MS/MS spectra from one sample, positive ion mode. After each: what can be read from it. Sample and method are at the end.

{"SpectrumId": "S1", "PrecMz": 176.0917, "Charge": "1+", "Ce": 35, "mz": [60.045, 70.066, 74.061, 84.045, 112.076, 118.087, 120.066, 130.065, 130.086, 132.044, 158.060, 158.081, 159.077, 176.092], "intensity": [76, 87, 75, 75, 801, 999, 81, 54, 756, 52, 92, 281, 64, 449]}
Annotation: Level 3: related to the [M+H]+ ion of Aminoadipate, NC(CCCC(=O)O)C(=O)O, with +CH2 (+14.0157 Da). 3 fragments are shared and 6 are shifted. Likely C7H13NO4, observed as [M+H]+. The link is tentative. Eluted at 5.7 min.
Peak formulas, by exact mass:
70.066: C4H8N+
112.076: C6H10NO+ (CH2O2 + H2O lost)
118.087: C5H12NO2+ (C2H2O2 lost)
130.086: C6H12NO2+ (CH2O2 lost)
158.081: C7H12NO3+ (H2O lost)
176.092: C7H14NO4+ (precursor)

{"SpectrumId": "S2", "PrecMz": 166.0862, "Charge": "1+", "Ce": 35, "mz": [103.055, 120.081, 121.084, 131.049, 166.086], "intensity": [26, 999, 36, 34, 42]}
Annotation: Neutral formula C9H11NO2 ([M+H]+); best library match Phenylalanine, SMILES NC(Cc1ccccc1)C(=O)O. Stereochemistry is not determined. (Organic acids and derivatives > Carboxylic acids and derivatives). Eluted at 5.7 min.
Peak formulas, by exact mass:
103.055: C8H7+ (CH5NO2 lost)
120.081: C8H10N+ (CH2O2 lost)
131.049: C9H7O+ (H2O + NH3 lost)
166.086: C9H12NO2+ (precursor)

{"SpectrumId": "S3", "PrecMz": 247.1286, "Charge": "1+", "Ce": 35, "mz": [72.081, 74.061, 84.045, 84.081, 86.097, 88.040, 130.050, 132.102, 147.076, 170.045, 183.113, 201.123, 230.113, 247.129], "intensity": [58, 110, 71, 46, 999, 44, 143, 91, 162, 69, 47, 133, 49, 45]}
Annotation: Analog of gamma-Glutamyl-2-aminobutyric acid (CCC(NC(=O)CCC(N)C(=O)O)C(=O)O); mass difference +14.0157, +CH2. (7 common, 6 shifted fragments) Formula C10H18N2O5, [M+H]+. The scaffold is a hypothesis. Eluted at 5.7 min.
Peak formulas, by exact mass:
72.081: C4H10N+
74.061: C3H8NO+
84.045: C4H6NO+
84.081: C5H10N+
86.097: C5H12N+
88.040: C3H6NO2+
130.050: C5H8NO3+
132.102: C6H14NO2+
201.123: C9H17N2O3+ (CH2O2 lost)
247.129: C10H19N2O5+ (precursor)

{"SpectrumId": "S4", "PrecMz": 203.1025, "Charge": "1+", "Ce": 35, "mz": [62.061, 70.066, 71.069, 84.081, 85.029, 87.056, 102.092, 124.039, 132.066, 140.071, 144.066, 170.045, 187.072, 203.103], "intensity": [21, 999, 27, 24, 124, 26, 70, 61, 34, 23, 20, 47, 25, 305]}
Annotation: Ion formula C8H15N2O4+; adduct and structure open. Likely class: Carboxylic acids and derivatives. (p = 1.00). Eluted at 5.7 min.
Peak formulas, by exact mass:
70.066: C4H8N+
85.029: C4H5O2+
102.092: C5H12NO+
124.039: C6H6NO2+ (C2H9NO2 lost)
203.103: C8H15N2O4+ (precursor)

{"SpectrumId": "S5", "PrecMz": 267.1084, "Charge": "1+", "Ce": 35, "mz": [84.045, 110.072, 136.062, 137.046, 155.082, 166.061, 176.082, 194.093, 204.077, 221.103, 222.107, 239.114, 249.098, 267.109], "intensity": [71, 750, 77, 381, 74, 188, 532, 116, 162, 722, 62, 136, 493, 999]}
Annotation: Ion formula C11H15N4O4+; adduct and structure open. Likely class: Carboxylic acids and derivatives. (p = 1.00). Eluted at 5.7 min.
Candidates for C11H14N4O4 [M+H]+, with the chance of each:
0.14 O=C1CCC(C(=O)NC(Cc2cnc[nH]2)C(=O)O)N1
0.06 O=C(O)CCC1NC(=O)C(Cc2cnc[nH]2)NC1=O (in silico)
0.80 something else
Peak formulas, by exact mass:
84.045: C4H6NO+
110.072: C5H8N3+
137.046: C5H5N4O+
155.082: C7H11N2O2+
166.061: C7H8N3O2+
176.082: C9H10N3O+ (C2H5NO3 lost)
194.093: C9H12N3O2+ (C2H3NO2 lost)
204.077: C10H10N3O2+ (CH5NO2 lost)
221.103: C10H13N4O2+ (CH2O2 lost)
239.114: C10H15N4O3+ (CO lost)
249.098: C11H13N4O3+ (H2O lost)
267.109: C11H15N4O4+ (precursor)

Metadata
Organism: Bacteroides fragilis
MS platform: Thermo Q-Exactive HF
Study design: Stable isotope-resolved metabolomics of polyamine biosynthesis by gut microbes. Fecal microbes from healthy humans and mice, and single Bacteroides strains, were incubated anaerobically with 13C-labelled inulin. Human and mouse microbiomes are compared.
Time: 24 h
Material: microbial cells
Strain: ATCC 25285
Method: HILIC-HRMS
Treatment: 13C-labelled inulin tracer
Project: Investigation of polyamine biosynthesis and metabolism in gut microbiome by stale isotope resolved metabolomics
